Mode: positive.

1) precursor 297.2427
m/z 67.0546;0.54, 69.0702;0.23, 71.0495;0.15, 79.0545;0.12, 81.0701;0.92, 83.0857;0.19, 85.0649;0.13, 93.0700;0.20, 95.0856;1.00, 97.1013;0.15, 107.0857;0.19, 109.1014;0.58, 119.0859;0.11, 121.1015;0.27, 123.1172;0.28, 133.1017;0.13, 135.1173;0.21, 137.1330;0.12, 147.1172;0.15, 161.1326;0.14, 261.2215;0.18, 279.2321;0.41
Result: Composition C18H33O3+; not identified further. Confidence 1.00. It comes off at 4.6 min.
Peak assignments: 67.0546: C5H7+; 69.0702: C5H9+; 71.0495: C4H7O+; 79.0545: C6H7+; 81.0701: C6H9+; 83.0857: C6H11+; 85.0649: C5H9O+; 93.0700: C7H9+; 95.0856: C7H11+; 97.1013: C7H13+; 107.0857: C8H11+; 109.1014: C8H13+; 119.0859: C9H11+; 121.1015: C9H13+; 123.1172: C9H15+; 133.1017: C10H13+; 135.1173: C10H15+; 137.1330: C10H17+; 147.1172: C11H15+; 161.1326: C12H17+; 261.2215: C18H29O+ (loss of 2 H2O); 279.2321: C18H31O2+ (loss of H2O)

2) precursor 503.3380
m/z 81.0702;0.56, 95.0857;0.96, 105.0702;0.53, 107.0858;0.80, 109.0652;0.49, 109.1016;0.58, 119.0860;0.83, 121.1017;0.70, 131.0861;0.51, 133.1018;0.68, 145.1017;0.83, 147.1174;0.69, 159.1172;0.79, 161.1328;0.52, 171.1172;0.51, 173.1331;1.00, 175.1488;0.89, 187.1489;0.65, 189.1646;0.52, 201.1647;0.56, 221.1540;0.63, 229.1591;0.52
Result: C30H46O6, [M+H]+: ilexgeninA or an isomer (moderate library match). CC1CCC2(C(=O)O)CCC3(C)C(=CCC4C5(C)CCC(O)C(C)(C(=O)O)C5CCC43C)C2C1(C)O. Belongs to Lipids and lipid-like molecules > Prenol lipids. It comes off at 4.0 min.
Peak assignments: 81.0702: C6H9+; 95.0857: C7H11+; 105.0702: C8H9+; 107.0858: C8H11+; 109.1016: C8H13+; 119.0860: C9H11+; 121.1017: C9H13+; 131.0861: C10H11+; 133.1018: C10H13+; 145.1017: C11H13+; 147.1174: C11H15+; 159.1172: C12H15+; 161.1328: C12H17+; 171.1172: C13H15+; 173.1331: C13H17+; 175.1488: C13H19+; 187.1489: C14H19+; 189.1646: C14H21+; 201.1647: C15H21+; 221.1540: C14H21O2+

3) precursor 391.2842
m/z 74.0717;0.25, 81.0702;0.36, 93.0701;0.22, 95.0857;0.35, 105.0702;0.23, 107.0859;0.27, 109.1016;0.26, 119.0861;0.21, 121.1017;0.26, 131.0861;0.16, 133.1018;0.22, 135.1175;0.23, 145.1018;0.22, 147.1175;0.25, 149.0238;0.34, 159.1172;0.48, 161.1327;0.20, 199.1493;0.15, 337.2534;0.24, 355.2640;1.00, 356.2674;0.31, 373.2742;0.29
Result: Composition C24H39O4+; not identified further. Class: Steroids and steroid derivatives. Confidence 1.00. It comes off at 4.1 min.
Peak assignments: 81.0702: C6H9+; 93.0701: C7H9+; 95.0857: C7H11+; 105.0702: C8H9+; 107.0859: C8H11+; 109.1016: C8H13+; 119.0861: C9H11+; 121.1017: C9H13+; 131.0861: C10H11+; 133.1018: C10H13+; 135.1175: C10H15+; 145.1018: C11H13+; 147.1175: C11H15+; 149.0238: C8H5O3+; 159.1172: C12H15+; 161.1327: C12H17+; 199.1493: C15H19+; 337.2534: C24H33O+ (loss of 3 H2O); 355.2640: C24H35O2+ (loss of 2 H2O); 373.2742: C24H37O3+ (loss of H2O)

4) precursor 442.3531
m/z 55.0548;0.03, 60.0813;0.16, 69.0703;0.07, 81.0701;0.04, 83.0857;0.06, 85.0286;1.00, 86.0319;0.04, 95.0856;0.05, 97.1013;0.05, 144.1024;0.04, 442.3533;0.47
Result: [M+H]+ of CAR 18:1;O, C25H47NO5 (rule-based lipid annotation). It comes off at 4.6 min.
Peak assignments: 60.0813: C3H10N+; 69.0703: C5H9+; 83.0857: C6H11+; 85.0286: C4H5O2+; 95.0856: C7H11+; 97.1013: C7H13+; 442.3533: C25H48NO5+ precursor

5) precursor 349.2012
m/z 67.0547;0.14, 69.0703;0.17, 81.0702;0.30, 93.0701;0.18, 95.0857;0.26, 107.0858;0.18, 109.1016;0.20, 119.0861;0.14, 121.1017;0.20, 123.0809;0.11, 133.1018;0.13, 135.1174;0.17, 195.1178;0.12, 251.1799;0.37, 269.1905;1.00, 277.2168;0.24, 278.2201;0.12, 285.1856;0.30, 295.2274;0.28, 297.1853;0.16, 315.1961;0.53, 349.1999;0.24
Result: Composition C20H29O5+; not identified further. Confidence 0.98. It comes off at 3.9 min.
Peak assignments: 67.0547: C5H7+; 69.0703: C5H9+; 81.0702: C6H9+; 93.0701: C7H9+; 95.0857: C7H11+; 107.0858: C8H11+; 109.1016: C8H13+; 119.0861: C9H11+; 121.1017: C9H13+; 123.0809: C8H11O+; 133.1018: C10H13+; 135.1174: C10H15+; 251.1799: C19H23+ (loss of CH6O5); 269.1905: C19H25O+ (loss of CH4O4); 277.2168: C18H29O2+ (loss of C2O3); 285.1856: C19H25O2+ (loss of CH2O2 + H2O); 349.1999: C20H29O5+ precursor

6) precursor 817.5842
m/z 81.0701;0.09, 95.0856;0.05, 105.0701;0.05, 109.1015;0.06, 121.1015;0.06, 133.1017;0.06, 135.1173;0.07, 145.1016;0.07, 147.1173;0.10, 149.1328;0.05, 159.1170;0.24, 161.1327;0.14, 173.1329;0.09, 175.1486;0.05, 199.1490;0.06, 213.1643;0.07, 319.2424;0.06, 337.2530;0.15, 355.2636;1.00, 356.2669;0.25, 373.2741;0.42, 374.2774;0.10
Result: Composition C48H81O10+; not identified further. Class: Steroids and steroid derivatives. Confidence 1.00. It comes off at 3.9 min.
Peak assignments: 81.0701: C6H9+; 95.0856: C7H11+; 105.0701: C8H9+; 109.1015: C8H13+; 121.1015: C9H13+; 133.1017: C10H13+; 135.1173: C10H15+; 145.1016: C11H13+; 147.1173: C11H15+; 149.1328: C11H17+; 159.1170: C12H15+; 161.1327: C12H17+; 173.1329: C13H17+; 175.1486: C13H19+; 199.1490: C15H19+; 213.1643: C16H21+; 319.2424: C24H31+; 337.2530: C24H33O+; 355.2636: C24H35O2+; 373.2741: C24H37O3+
Chance of each structure for C24H40O5 [2M+H]+: 0.30 Muricholic acid, CC(CCC(=O)O)C1CCC2C3C(O)C(O)C4CC(O)CCC4(C)C3CCC12C; 0.70 something else

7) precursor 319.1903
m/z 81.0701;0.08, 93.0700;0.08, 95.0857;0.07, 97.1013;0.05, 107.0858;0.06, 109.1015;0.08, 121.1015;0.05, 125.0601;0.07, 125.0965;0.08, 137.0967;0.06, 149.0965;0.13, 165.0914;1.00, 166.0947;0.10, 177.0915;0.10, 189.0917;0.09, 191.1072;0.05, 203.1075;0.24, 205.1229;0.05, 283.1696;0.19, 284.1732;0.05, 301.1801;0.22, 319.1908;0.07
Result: Composition C19H27O4+; not identified further. Confidence 1.00. It comes off at 4.3 min.
Peak assignments: 81.0701: C6H9+; 93.0700: C7H9+; 95.0857: C7H11+; 97.1013: C7H13+; 107.0858: C8H11+; 109.1015: C8H13+; 121.1015: C9H13+; 125.0601: C7H9O2+; 125.0965: C8H13O+; 137.0967: C9H13O+; 149.0965: C10H13O+; 165.0914: C10H13O2+; 177.0915: C11H13O2+; 189.0917: C12H13O2+; 191.1072: C12H15O2+; 203.1075: C13H15O2+; 205.1229: C13H17O2+; 283.1696: C19H23O2+ (loss of 2 H2O); 301.1801: C19H25O3+ (loss of H2O); 319.1908: C19H27O4+ precursor

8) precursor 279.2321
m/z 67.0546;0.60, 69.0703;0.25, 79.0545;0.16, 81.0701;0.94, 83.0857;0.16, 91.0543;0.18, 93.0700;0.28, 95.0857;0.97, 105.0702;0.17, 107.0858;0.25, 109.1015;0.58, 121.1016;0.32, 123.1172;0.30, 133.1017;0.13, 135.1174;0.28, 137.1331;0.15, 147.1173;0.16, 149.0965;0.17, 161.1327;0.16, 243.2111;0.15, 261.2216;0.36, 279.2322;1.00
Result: Composition C18H31O2+; not identified further. Class: Fatty Acyls. Confidence 1.00. It comes off at 4.4 min.
Peak assignments: 67.0546: C5H7+; 69.0703: C5H9+; 79.0545: C6H7+; 81.0701: C6H9+; 83.0857: C6H11+; 91.0543: C7H7+; 93.0700: C7H9+; 95.0857: C7H11+; 105.0702: C8H9+; 107.0858: C8H11+; 109.1015: C8H13+; 121.1016: C9H13+; 123.1172: C9H15+; 133.1017: C10H13+; 135.1174: C10H15+; 137.1331: C10H17+; 147.1173: C11H15+; 149.0965: C10H13O+; 161.1327: C12H17+; 243.2111: C18H27+ (loss of 2 H2O); 261.2216: C18H29O+ (loss of H2O); 279.2322: C18H31O2+ precursor

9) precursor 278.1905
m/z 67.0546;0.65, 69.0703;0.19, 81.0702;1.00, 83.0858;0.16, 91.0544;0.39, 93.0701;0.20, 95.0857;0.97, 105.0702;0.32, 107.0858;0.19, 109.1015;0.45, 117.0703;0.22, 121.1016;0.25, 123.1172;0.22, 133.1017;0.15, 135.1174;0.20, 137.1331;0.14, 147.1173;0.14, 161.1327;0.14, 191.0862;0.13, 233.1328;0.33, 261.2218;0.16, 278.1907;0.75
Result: Composition C20H24N+; not identified further. Confidence 1.00. It comes off at 4.6 min.
Peak assignments: 67.0546: C5H7+; 69.0703: C5H9+; 81.0702: C6H9+; 83.0858: C6H11+; 91.0544: C7H7+; 93.0701: C7H9+; 95.0857: C7H11+; 105.0702: C8H9+; 107.0858: C8H11+; 109.1015: C8H13+; 117.0703: C9H9+; 121.1016: C9H13+; 123.1172: C9H15+; 133.1017: C10H13+; 135.1174: C10H15+; 137.1331: C10H17+; 147.1173: C11H15+; 161.1327: C12H17+; 191.0862: C15H11+ (loss of C5H13N); 233.1328: C18H17+ (loss of C2H7N); 278.1907: C20H24N+ precursor

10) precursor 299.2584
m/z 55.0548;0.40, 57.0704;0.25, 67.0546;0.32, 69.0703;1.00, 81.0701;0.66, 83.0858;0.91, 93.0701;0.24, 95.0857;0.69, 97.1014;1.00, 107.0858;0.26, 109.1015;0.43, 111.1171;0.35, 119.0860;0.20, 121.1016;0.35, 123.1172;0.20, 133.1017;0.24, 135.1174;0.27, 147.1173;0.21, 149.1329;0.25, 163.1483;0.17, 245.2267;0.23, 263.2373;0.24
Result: Composition C18H35O3+; not identified further. Confidence 1.00. It comes off at 4.5 min.
Peak assignments: 55.0548: C4H7+; 57.0704: C4H9+; 67.0546: C5H7+; 69.0703: C5H9+; 81.0701: C6H9+; 83.0858: C6H11+; 93.0701: C7H9+; 95.0857: C7H11+; 97.1014: C7H13+; 107.0858: C8H11+; 109.1015: C8H13+; 111.1171: C8H15+; 119.0860: C9H11+; 121.1016: C9H13+; 123.1172: C9H15+; 133.1017: C10H13+; 135.1174: C10H15+; 147.1173: C11H15+; 149.1329: C11H17+; 163.1483: C12H19+; 245.2267: C18H29+ (loss of 3 H2O); 263.2373: C18H31O+ (loss of 2 H2O)

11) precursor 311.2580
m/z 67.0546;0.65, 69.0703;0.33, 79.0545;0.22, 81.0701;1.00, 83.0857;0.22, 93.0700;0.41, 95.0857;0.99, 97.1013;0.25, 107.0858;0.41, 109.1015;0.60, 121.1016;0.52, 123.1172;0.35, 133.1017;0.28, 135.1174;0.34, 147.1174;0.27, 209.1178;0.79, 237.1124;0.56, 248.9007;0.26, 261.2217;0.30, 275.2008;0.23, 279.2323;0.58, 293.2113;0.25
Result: Composition C19H35O3+; not identified further. Confidence 1.00. It comes off at 4.5 min.
Peak assignments: 67.0546: C5H7+; 69.0703: C5H9+; 79.0545: C6H7+; 81.0701: C6H9+; 83.0857: C6H11+; 93.0700: C7H9+; 95.0857: C7H11+; 97.1013: C7H13+; 107.0858: C8H11+; 109.1015: C8H13+; 121.1016: C9H13+; 123.1172: C9H15+; 133.1017: C10H13+; 135.1174: C10H15+; 147.1174: C11H15+; 261.2217: C18H29O+ (loss of CH6O2); 279.2323: C18H31O2+ (loss of CH4O)

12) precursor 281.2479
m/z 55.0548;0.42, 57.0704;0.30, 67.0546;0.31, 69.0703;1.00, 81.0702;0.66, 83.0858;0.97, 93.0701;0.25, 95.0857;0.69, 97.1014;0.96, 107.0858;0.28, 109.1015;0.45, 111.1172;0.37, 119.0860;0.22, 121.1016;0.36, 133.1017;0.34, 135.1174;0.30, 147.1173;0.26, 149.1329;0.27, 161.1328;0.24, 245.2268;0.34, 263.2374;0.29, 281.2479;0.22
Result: Composition C18H33O2+; not identified further. Class: Fatty Acyls. Confidence 1.00. It comes off at 4.5 min.
Peak assignments: 55.0548: C4H7+; 57.0704: C4H9+; 67.0546: C5H7+; 69.0703: C5H9+; 81.0702: C6H9+; 83.0858: C6H11+; 93.0701: C7H9+; 95.0857: C7H11+; 97.1014: C7H13+; 107.0858: C8H11+; 109.1015: C8H13+; 111.1172: C8H15+; 119.0860: C9H11+; 121.1016: C9H13+; 133.1017: C10H13+; 135.1174: C10H15+; 147.1173: C11H15+; 149.1329: C11H17+; 245.2268: C18H29+ (loss of 2 H2O); 263.2374: C18H31O+ (loss of H2O); 281.2479: C18H33O2+ precursor

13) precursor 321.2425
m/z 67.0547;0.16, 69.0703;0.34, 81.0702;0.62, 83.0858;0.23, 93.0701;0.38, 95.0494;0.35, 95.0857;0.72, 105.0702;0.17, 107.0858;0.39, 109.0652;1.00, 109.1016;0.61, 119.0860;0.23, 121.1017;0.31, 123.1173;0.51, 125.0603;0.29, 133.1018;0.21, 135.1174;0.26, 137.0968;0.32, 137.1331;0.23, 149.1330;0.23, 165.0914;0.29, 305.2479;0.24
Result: Composition C20H33O3+; not identified further. Confidence 1.00. It comes off at 4.0 min.
Peak assignments: 67.0547: C5H7+; 69.0703: C5H9+; 81.0702: C6H9+; 83.0858: C6H11+; 93.0701: C7H9+; 95.0494: C6H7O+; 95.0857: C7H11+; 105.0702: C8H9+; 107.0858: C8H11+; 109.0652: C7H9O+; 109.1016: C8H13+; 119.0860: C9H11+; 121.1017: C9H13+; 123.1173: C9H15+; 125.0603: C7H9O2+; 133.1018: C10H13+; 135.1174: C10H15+; 137.0968: C9H13O+; 137.1331: C10H17+; 149.1330: C11H17+; 165.0914: C10H13O2+

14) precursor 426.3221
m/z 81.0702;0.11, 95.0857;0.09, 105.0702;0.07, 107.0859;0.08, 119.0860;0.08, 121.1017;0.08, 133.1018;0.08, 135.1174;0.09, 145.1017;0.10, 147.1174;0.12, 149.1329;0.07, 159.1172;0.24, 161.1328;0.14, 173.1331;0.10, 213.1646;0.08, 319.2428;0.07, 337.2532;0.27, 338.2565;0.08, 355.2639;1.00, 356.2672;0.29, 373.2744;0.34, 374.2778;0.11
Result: Tentative: cholic acid (C24H40O5, [M+NH4]+), CC(CCC(=O)O)C1CCC2C3C(O)CC4CC(O)CCC4(C)C3CC(O)C12C, or a close isomer. Belongs to Lipids and lipid-like molecules > Steroids and steroid derivatives. It comes off at 3.9 min.
Peak assignments: 81.0702: C6H9+; 95.0857: C7H11+; 105.0702: C8H9+; 107.0859: C8H11+; 119.0860: C9H11+; 121.1017: C9H13+; 133.1018: C10H13+; 135.1174: C10H15+; 145.1017: C11H13+; 147.1174: C11H15+; 149.1329: C11H17+; 159.1172: C12H15+; 161.1328: C12H17+; 173.1331: C13H17+; 213.1646: C16H21+; 337.2532: C24H33O+ (loss of H11NO4); 355.2639: C24H35O2+ (loss of H9NO3); 373.2744: C24H37O3+ (loss of 2 H2O + NH3)

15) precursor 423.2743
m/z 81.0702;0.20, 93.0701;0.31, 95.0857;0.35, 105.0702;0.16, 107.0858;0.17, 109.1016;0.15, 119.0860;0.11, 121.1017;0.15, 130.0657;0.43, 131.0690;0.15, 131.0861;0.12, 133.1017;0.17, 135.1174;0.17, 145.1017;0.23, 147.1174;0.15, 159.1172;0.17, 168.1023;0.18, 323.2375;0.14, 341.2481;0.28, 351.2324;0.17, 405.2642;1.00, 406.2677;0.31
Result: Ion C24H39O6+, likely [M+H]+ of C24H38O6; structure open. Confidence 0.93. It comes off at 4.2 min.
Peak assignments: 81.0702: C6H9+; 93.0701: C7H9+; 95.0857: C7H11+; 105.0702: C8H9+; 107.0858: C8H11+; 109.1016: C8H13+; 119.0860: C9H11+; 121.1017: C9H13+; 131.0861: C10H11+; 133.1017: C10H13+; 135.1174: C10H15+; 145.1017: C11H13+; 147.1174: C11H15+; 159.1172: C12H15+; 323.2375: C23H31O+; 341.2481: C23H33O2+ (loss of CH6O4); 351.2324: C24H31O2+ (loss of H8O4); 405.2642: C24H37O5+ (loss of H2O)

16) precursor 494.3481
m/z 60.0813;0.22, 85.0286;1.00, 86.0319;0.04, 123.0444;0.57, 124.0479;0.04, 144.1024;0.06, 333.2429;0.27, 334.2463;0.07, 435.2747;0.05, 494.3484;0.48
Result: Level 3: CAR 21:4;O2 | C28H47NO6 | [M+H]+. The places of the oxygens and of any double bond are not determined. It comes off at 4.6 min.
Peak assignments: 60.0813: C3H10N+; 85.0286: C4H5O2+; 123.0444: C7H7O2+; 144.1024: C7H14NO2+; 333.2429: C21H33O3+; 435.2747: C25H39O6+ (loss of C3H9N); 494.3484: C28H48NO6+ precursor

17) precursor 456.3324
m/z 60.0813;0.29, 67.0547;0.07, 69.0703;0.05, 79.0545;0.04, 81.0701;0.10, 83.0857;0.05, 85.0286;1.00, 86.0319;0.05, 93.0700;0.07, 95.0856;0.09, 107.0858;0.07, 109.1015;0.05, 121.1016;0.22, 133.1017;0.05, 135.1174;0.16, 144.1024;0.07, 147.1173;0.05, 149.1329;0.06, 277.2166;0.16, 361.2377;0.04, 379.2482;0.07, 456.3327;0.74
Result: Level 3: CAR 18:2;O2 | C25H45NO6 | [M+H]+. The places of the oxygens and of any double bond are not determined. It comes off at 4.5 min.
Peak assignments: 60.0813: C3H10N+; 67.0547: C5H7+; 69.0703: C5H9+; 81.0701: C6H9+; 83.0857: C6H11+; 85.0286: C4H5O2+; 93.0700: C7H9+; 95.0856: C7H11+; 107.0858: C8H11+; 109.1015: C8H13+; 121.1016: C9H13+; 133.1017: C10H13+; 135.1174: C10H15+; 144.1024: C7H14NO2+; 147.1173: C11H15+; 149.1329: C11H17+; 277.2166: C18H29O2+; 379.2482: C22H35O5+ (loss of C3H11NO); 456.3327: C25H46NO6+ precursor

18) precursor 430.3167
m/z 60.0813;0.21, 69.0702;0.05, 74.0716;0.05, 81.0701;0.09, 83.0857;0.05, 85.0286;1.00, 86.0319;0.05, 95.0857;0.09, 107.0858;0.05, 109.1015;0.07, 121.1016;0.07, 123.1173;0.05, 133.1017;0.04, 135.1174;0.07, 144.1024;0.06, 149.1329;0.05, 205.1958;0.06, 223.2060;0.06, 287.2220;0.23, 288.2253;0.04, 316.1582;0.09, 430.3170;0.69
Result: acylcarnitine; CAR 16:1;O2; C23H43NO6; [M+H]+. It comes off at 4.3 min.
Peak assignments: 60.0813: C3H10N+; 69.0702: C5H9+; 81.0701: C6H9+; 83.0857: C6H11+; 85.0286: C4H5O2+; 95.0857: C7H11+; 107.0858: C8H11+; 109.1015: C8H13+; 121.1016: C9H13+; 123.1173: C9H15+; 133.1017: C10H13+; 135.1174: C10H15+; 144.1024: C7H14NO2+; 149.1329: C11H17+; 205.1958: C15H25+; 223.2060: C15H27O+; 287.2220: C16H31O4+; 430.3170: C23H44NO6+ precursor

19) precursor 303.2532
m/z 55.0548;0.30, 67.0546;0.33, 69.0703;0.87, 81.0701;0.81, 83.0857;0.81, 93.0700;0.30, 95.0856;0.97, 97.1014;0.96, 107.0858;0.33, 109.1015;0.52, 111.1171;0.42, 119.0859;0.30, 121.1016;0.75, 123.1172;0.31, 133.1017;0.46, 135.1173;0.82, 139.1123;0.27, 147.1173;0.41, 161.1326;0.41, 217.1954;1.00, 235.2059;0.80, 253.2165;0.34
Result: Level 3: related to the [M+H]+ ion of Nephrosteranic acid, CCCCCCCCCCCC1OC(=O)C(C)C1C(=O)O, with +H4 (+4.0313 Da). That gives C17H34O4 ([M+H]+). The link is tentative. It comes off at 4.6 min.
Peak assignments: 55.0548: C4H7+; 67.0546: C5H7+; 69.0703: C5H9+; 81.0701: C6H9+; 83.0857: C6H11+; 93.0700: C7H9+; 95.0856: C7H11+; 97.1014: C7H13+; 107.0858: C8H11+; 109.1015: C8H13+; 111.1171: C8H15+; 119.0859: C9H11+; 121.1016: C9H13+; 123.1172: C9H15+; 133.1017: C10H13+; 135.1173: C10H15+; 147.1173: C11H15+; 161.1326: C12H17+; 217.1954: C16H25+ (loss of CH10O4); 235.2059: C16H27O+ (loss of CH8O3)

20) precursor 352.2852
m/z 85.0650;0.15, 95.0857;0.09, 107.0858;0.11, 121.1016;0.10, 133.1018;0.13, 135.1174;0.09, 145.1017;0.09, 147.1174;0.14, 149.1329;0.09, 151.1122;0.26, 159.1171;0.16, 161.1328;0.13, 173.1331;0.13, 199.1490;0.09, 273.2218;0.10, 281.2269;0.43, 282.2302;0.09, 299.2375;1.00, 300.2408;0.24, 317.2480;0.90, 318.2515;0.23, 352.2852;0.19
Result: Ion C21H38NO3+, likely [M+NH4]+ of C21H34O3; structure open. Class: Steroids and steroid derivatives. Confidence 0.93. It comes off at 4.2 min.
Peak assignments: 85.0650: C5H9O+; 95.0857: C7H11+; 107.0858: C8H11+; 121.1016: C9H13+; 133.1018: C10H13+; 135.1174: C10H15+; 145.1017: C11H13+; 147.1174: C11H15+; 149.1329: C11H17+; 151.1122: C10H15O+; 159.1171: C12H15+; 161.1328: C12H17+; 173.1331: C13H17+; 273.2218: C19H29O+ (loss of C2H9NO2); 281.2269: C21H29+ (loss of H9NO3); 299.2375: C21H31O+ (loss of 2 H2O + NH3); 317.2480: C21H33O2+ (loss of H2O + NH3); 352.2852: C21H38NO3+ precursor
Chance of each structure for C21H34O3 [M+NH4]+: 0.14 5alpha-pregnan-3alpha,11beta-diol-20-one, CC(=O)C1CCC2C3CCC4CC(O)CCC4(C)C3C(O)CC12C; 0.10 CC(=O)C1CCC2C3CC(O)C4CC(O)CCC4(C)C3CCC12C; 0.04 3alpha,12alpha-Dihydroxy-5beta-pregnan-20-one, CC(=O)C1CCC2C3CCC4CC(O)CCC4(C)C3CC(O)C12C; 0.04 CC(=O)C1(O)CCC2C3CCC4CC(O)CCC4(C)C3CCC21C; 0.68 something else

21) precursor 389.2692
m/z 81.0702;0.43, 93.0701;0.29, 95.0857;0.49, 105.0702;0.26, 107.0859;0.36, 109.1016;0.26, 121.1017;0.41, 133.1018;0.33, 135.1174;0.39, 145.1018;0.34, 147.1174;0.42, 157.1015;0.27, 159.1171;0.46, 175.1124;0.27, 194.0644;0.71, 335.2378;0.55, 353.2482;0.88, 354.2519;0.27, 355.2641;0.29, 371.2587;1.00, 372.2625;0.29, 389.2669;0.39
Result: Composition C24H37O4+; not identified further. Class: Steroids and steroid derivatives. Confidence 1.00. It comes off at 4.2 min.
Peak assignments: 81.0702: C6H9+; 93.0701: C7H9+; 95.0857: C7H11+; 105.0702: C8H9+; 107.0859: C8H11+; 109.1016: C8H13+; 121.1017: C9H13+; 133.1018: C10H13+; 135.1174: C10H15+; 145.1018: C11H13+; 147.1174: C11H15+; 157.1015: C12H13+; 159.1171: C12H15+; 175.1124: C12H15O+; 335.2378: C24H31O+ (loss of 3 H2O); 353.2482: C24H33O2+ (loss of 2 H2O); 371.2587: C24H35O3+ (loss of H2O); 389.2669: C24H37O4+ precursor
Chance of each structure for C24H36O4 [M+H]+: 0.08 3,6-Diketocholanic acid, CC(CCC(=O)O)C1CCC2C3CC(=O)C4CC(=O)CCC4(C)C3CCC12C; 0.08 3beta-Hydroxy-7-oxochol-5-en-24-oic Acid, CC(CCC(=O)O)C1CCC2C3C(=O)C=C4CC(O)CCC4(C)C3CCC12C; 0.07 CC(CCC(=O)O)C1CCC2C3CCC4CC(=O)C(=O)CC4(C)C3CCC12C; 0.77 something else

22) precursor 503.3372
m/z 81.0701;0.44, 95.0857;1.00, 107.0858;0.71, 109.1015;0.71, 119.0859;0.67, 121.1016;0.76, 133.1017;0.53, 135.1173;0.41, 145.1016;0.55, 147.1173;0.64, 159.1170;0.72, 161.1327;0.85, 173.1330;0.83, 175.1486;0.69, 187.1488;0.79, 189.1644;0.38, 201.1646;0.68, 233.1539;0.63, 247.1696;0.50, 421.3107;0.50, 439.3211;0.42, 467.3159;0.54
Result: Formula C30H46O6, ion [M+H]+. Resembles ilexgeninA (CC1CCC2(C(=O)O)CCC3(C)C(=CCC4C5(C)CCC(O)C(C)(C(=O)O)C5CCC43C)C2C1(C)O) but not peak for peak; possibly an isomer. (Lipids and lipid-like molecules > Prenol lipids). It comes off at 4.4 min.
Peak assignments: 81.0701: C6H9+; 95.0857: C7H11+; 107.0858: C8H11+; 109.1015: C8H13+; 119.0859: C9H11+; 121.1016: C9H13+; 133.1017: C10H13+; 135.1173: C10H15+; 145.1016: C11H13+; 147.1173: C11H15+; 159.1170: C12H15+; 161.1327: C12H17+; 173.1330: C13H17+; 175.1486: C13H19+; 187.1488: C14H19+; 189.1644: C14H21+; 201.1646: C15H21+; 247.1696: C16H23O2+; 421.3107: C29H41O2+ (loss of CH6O4); 439.3211: C29H43O3+ (loss of CH2O2 + H2O); 467.3159: C30H43O4+ (loss of 2 H2O)

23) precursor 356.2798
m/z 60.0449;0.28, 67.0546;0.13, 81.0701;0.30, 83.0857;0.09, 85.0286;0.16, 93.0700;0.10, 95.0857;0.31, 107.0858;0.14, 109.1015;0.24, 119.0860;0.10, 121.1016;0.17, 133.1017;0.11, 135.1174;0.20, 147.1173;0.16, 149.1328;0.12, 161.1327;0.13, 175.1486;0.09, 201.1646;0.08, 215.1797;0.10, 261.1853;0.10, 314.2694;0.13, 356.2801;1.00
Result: Composition C20H38NO4+; not identified further. Confidence 1.00. It comes off at 4.6 min.
Peak assignments: 60.0449: C2H6NO+; 67.0546: C5H7+; 81.0701: C6H9+; 83.0857: C6H11+; 85.0286: C4H5O2+; 93.0700: C7H9+; 95.0857: C7H11+; 107.0858: C8H11+; 109.1015: C8H13+; 119.0860: C9H11+; 121.1016: C9H13+; 133.1017: C10H13+; 135.1174: C10H15+; 147.1173: C11H15+; 149.1328: C11H17+; 161.1327: C12H17+; 175.1486: C13H19+; 261.1853: C17H25O2+ (loss of C3H13NO2); 314.2694: C18H36NO3+ (loss of C2H2O); 356.2801: C20H38NO4+ precursor

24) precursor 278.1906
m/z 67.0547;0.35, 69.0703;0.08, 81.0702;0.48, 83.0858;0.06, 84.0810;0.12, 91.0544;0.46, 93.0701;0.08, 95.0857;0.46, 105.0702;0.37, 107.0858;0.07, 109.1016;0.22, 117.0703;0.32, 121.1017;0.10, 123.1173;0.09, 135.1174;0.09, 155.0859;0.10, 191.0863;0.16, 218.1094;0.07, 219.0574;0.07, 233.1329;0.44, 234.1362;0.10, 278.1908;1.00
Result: Composition C20H24N+; not identified further. Class: Dibenzocycloheptenes. Confidence 1.00. It comes off at 4.1 min.
Peak assignments: 67.0547: C5H7+; 69.0703: C5H9+; 81.0702: C6H9+; 83.0858: C6H11+; 84.0810: C5H10N+; 91.0544: C7H7+; 93.0701: C7H9+; 95.0857: C7H11+; 105.0702: C8H9+; 107.0858: C8H11+; 109.1016: C8H13+; 117.0703: C9H9+; 121.1017: C9H13+; 123.1173: C9H15+; 135.1174: C10H15+; 155.0859: C12H11+; 191.0863: C15H11+ (loss of C5H13N); 218.1094: C17H14+•; 233.1329: C18H17+ (loss of C2H7N); 278.1908: C20H24N+ precursor

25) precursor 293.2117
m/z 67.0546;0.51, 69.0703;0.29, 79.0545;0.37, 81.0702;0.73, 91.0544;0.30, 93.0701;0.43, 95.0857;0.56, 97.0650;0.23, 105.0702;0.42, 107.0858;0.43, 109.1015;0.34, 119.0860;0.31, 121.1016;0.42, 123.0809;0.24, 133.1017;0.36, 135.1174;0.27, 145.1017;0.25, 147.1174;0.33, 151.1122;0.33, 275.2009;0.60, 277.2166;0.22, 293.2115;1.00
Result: Composition C18H29O3+; not identified further. Class: Fatty Acyls. Confidence 1.00. It comes off at 4.3 min.
Peak assignments: 67.0546: C5H7+; 69.0703: C5H9+; 79.0545: C6H7+; 81.0702: C6H9+; 91.0544: C7H7+; 93.0701: C7H9+; 95.0857: C7H11+; 97.0650: C6H9O+; 105.0702: C8H9+; 107.0858: C8H11+; 109.1015: C8H13+; 119.0860: C9H11+; 121.1016: C9H13+; 123.0809: C8H11O+; 133.1017: C10H13+; 135.1174: C10H15+; 145.1017: C11H13+; 147.1174: C11H15+; 151.1122: C10H15O+; 275.2009: C18H27O2+ (loss of H2O); 293.2115: C18H29O3+ precursor

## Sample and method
Organism: Mus musculus
Instrument: Q Exactive
Study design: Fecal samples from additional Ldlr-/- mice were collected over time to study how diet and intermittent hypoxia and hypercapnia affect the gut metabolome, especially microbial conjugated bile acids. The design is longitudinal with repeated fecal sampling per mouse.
Material: feces
Study: ApoE hypoxia additional mice for 3D mouse manuscript
